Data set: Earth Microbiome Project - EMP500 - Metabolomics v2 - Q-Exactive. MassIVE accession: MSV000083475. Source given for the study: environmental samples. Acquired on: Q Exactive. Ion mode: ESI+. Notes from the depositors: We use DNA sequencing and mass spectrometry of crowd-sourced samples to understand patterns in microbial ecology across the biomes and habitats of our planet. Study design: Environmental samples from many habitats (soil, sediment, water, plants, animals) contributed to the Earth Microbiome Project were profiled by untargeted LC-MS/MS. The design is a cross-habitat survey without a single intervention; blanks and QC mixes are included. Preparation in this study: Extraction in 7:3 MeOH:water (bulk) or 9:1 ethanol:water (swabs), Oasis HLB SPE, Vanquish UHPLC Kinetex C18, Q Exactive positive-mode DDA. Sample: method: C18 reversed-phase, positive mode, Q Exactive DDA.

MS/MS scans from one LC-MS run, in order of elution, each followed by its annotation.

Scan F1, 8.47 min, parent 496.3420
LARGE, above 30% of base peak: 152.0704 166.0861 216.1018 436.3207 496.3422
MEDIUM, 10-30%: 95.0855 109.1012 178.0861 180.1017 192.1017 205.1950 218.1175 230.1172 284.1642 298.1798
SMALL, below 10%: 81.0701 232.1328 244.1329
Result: Ion formula C31H46NO4+; adduct and structure open.
Peak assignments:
81.0701 = C6H9+
95.0855 = C7H11+
109.1012 = C8H13+
152.0704 = C8H10NO2+
166.0861 = C9H12NO2+
178.0861 = C10H12NO2+
180.1017 = C10H14NO2+
192.1017 = C11H14NO2+
205.1950 = C15H25+
216.1018 = C13H14NO2+
218.1175 = C13H16NO2+
230.1172 = C14H16NO2+
232.1328 = C14H18NO2+
244.1329 = C15H18NO2+
284.1642 = C18H22NO2+
298.1798 = C19H24NO2+
436.3207 = C29H42NO2+ (C2H4O2 lost)
496.3422 = precursor

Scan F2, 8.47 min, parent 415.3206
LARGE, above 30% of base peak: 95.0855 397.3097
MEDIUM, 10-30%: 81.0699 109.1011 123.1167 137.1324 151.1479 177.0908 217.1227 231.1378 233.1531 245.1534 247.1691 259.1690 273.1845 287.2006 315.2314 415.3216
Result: Likely formula C27H42O3 ([M+H]+, ion C27H43O3+).
Possible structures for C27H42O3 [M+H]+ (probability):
19% CCC1(C)CCCC2(C)C1CCC1(C)C2CC(O)C2(C)C3=C(CCC12)C(C)OC3=O
3% CCC12CCCC(C)(C)C1CCC1(C)C2CC(O)C2(C)C3=C(CCC12)C(C)OC3=O
78% not listed
Peak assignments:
81.0699 = C6H9+
95.0855 = C7H11+
109.1011 = C8H13+
137.1324 = C10H17+
151.1479 = C11H19+
177.0908 = C11H13O2+
217.1227 = C14H17O2+
231.1378 = C15H19O2+
233.1531 = C15H21O2+
245.1534 = C16H21O2+
247.1691 = C16H23O2+
259.1690 = C17H23O2+
273.1845 = C18H25O2+
287.2006 = C19H27O2+
315.2314 = C21H31O2+
397.3097 = C27H41O2+ (H2O lost)
415.3216 = precursor

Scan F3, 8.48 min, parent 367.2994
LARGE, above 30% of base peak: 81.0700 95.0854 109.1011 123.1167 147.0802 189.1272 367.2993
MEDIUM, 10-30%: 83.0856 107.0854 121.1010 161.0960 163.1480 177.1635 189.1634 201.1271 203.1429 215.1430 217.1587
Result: Ion formula C26H39O+; adduct and structure open.
Peak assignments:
81.0700 = C6H9+
83.0856 = C6H11+
95.0854 = C7H11+
107.0854 = C8H11+
109.1011 = C8H13+
147.0802 = C10H11O+
161.0960 = C11H13O+
163.1480 = C12H19+
177.1635 = C13H21+
189.1272 = C13H17O+
189.1634 = C14H21+
201.1271 = C14H17O+
203.1429 = C14H19O+
215.1430 = C15H19O+
217.1587 = C15H21O+
367.2993 = precursor

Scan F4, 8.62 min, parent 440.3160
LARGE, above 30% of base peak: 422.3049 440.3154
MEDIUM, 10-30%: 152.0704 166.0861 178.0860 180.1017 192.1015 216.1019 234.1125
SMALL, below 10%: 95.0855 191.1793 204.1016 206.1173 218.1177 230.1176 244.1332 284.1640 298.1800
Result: Ion formula C28H42NO3+; adduct and structure open.
Peak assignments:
95.0855 = C7H11+
152.0704 = C8H10NO2+
166.0861 = C9H12NO2+
178.0860 = C10H12NO2+
180.1017 = C10H14NO2+
191.1793 = C14H23+
192.1015 = C11H14NO2+
204.1016 = C12H14NO2+
206.1173 = C12H16NO2+
216.1019 = C13H14NO2+
218.1177 = C13H16NO2+
230.1176 = C14H16NO2+
234.1125 = C13H16NO3+
244.1332 = C15H18NO2+
284.1640 = C18H22NO2+
298.1800 = C19H24NO2+
422.3049 = C28H40NO2+ (H2O lost)
440.3154 = precursor

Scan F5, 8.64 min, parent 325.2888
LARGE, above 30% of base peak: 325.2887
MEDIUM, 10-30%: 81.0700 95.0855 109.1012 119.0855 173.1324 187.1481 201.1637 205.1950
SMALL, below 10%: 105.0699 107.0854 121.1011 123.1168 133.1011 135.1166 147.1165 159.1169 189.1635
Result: Ion formula C24H37+; adduct and structure open.
Peak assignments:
81.0700 = C6H9+
95.0855 = C7H11+
105.0699 = C8H9+
107.0854 = C8H11+
109.1012 = C8H13+
119.0855 = C9H11+
147.1165 = C11H15+
159.1169 = C12H15+
173.1324 = C13H17+
187.1481 = C14H19+
189.1635 = C14H21+
201.1637 = C15H21+
205.1950 = C15H25+
325.2887 = precursor

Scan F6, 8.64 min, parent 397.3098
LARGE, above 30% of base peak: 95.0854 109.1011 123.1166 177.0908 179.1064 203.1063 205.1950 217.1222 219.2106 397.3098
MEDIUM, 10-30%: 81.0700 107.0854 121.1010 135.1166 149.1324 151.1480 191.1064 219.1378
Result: Ion formula C27H41O2+; adduct and structure open.
Peak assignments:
81.0700 = C6H9+
95.0854 = C7H11+
107.0854 = C8H11+
109.1011 = C8H13+
149.1324 = C11H17+
151.1480 = C11H19+
177.0908 = C11H13O2+
179.1064 = C11H15O2+
191.1064 = C12H15O2+
203.1063 = C13H15O2+
205.1950 = C15H25+
217.1222 = C14H17O2+
219.1378 = C14H19O2+
219.2106 = C16H27+
397.3098 = precursor

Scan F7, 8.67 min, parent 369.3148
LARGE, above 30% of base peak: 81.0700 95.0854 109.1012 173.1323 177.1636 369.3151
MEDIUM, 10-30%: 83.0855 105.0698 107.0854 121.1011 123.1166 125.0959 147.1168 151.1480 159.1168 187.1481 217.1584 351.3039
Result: Ion formula C26H41O+; adduct and structure open.
Peak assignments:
81.0700 = C6H9+
83.0855 = C6H11+
95.0854 = C7H11+
105.0698 = C8H9+
107.0854 = C8H11+
109.1012 = C8H13+
125.0959 = C8H13O+
147.1168 = C11H15+
151.1480 = C11H19+
159.1168 = C12H15+
173.1323 = C13H17+
177.1636 = C13H21+
187.1481 = C14H19+
217.1584 = C15H21O+
351.3039 = C26H39+ (H2O lost)
369.3151 = precursor

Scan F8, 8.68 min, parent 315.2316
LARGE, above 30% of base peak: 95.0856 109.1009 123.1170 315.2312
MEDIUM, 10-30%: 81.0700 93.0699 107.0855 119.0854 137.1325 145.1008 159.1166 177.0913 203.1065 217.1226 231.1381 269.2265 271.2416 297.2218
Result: Ion formula C21H31O2+; adduct and structure open.
Peak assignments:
81.0700 = C6H9+
93.0699 = C7H9+
95.0856 = C7H11+
107.0855 = C8H11+
109.1009 = C8H13+
119.0854 = C9H11+
137.1325 = C10H17+
145.1008 = C11H13+
159.1166 = C12H15+
177.0913 = C11H13O2+
203.1065 = C13H15O2+
217.1226 = C14H17O2+ (C7H14 lost)
231.1381 = C15H19O2+ (C6H12 lost)
269.2265 = C20H29+ (CH2O2 lost)
271.2416 = C20H31+ (CO2 lost)
297.2218 = C21H29O+ (H2O lost)
315.2312 = precursor

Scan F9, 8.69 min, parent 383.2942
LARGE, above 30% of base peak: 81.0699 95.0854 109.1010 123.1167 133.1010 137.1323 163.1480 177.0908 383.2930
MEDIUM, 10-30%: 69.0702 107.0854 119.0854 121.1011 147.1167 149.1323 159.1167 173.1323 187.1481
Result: Ion formula C26H39O2+; adduct and structure open.
Peak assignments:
69.0702 = C5H9+
81.0699 = C6H9+
95.0854 = C7H11+
107.0854 = C8H11+
109.1010 = C8H13+
119.0854 = C9H11+
137.1323 = C10H17+
147.1167 = C11H15+
149.1323 = C11H17+
159.1167 = C12H15+
163.1480 = C12H19+
173.1323 = C13H17+
177.0908 = C11H13O2+
187.1481 = C14H19+
383.2930 = precursor

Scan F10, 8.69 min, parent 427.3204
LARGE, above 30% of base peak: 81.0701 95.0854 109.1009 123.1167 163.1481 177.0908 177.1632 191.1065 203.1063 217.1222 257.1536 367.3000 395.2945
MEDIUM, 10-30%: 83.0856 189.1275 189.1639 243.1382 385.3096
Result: Ion formula C28H43O3+; adduct and structure open.
Peak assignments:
81.0701 = C6H9+
83.0856 = C6H11+
95.0854 = C7H11+
109.1009 = C8H13+
163.1481 = C12H19+
177.0908 = C11H13O2+
177.1632 = C13H21+
189.1275 = C13H17O+
189.1639 = C14H21+
191.1065 = C12H15O2+
203.1063 = C13H15O2+
217.1222 = C14H17O2+
243.1382 = C16H19O2+
257.1536 = C17H21O2+
367.3000 = C26H39O+ (C2H4O2 lost)
385.3096 = C26H41O2+ (C2H2O lost)
395.2945 = C27H39O2+ (CH4O lost)

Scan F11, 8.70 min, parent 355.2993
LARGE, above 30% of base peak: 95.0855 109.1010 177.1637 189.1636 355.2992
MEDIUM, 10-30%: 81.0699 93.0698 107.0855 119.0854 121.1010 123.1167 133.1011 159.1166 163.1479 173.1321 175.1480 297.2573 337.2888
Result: Ion formula C25H39O+; adduct and structure open.
Peak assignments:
81.0699 = C6H9+
93.0698 = C7H9+
95.0855 = C7H11+
107.0855 = C8H11+
109.1010 = C8H13+
119.0854 = C9H11+
159.1166 = C12H15+
163.1479 = C12H19+
173.1321 = C13H17+
175.1480 = C13H19+
177.1637 = C13H21+
189.1636 = C14H21+
297.2573 = C22H33+ (C3H6O lost)
337.2888 = C25H37+ (H2O lost)
355.2992 = precursor

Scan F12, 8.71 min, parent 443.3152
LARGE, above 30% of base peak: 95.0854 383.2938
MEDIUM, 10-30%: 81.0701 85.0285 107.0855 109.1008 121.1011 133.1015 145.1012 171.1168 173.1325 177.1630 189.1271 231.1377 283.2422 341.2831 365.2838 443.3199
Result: Ion formula C28H43O4+; adduct and structure open.
Peak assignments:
81.0701 = C6H9+
85.0285 = C4H5O2+
95.0854 = C7H11+
107.0855 = C8H11+
109.1008 = C8H13+
145.1012 = C11H13+
171.1168 = C13H15+
173.1325 = C13H17+
177.1630 = C13H21+
189.1271 = C13H17O+
231.1377 = C15H19O2+
283.2422 = C21H31+
341.2831 = C24H37O+
365.2838 = C26H37O+ (C2H6O3 lost)
383.2938 = C26H39O2+ (C2H4O2 lost)
443.3199 = precursor
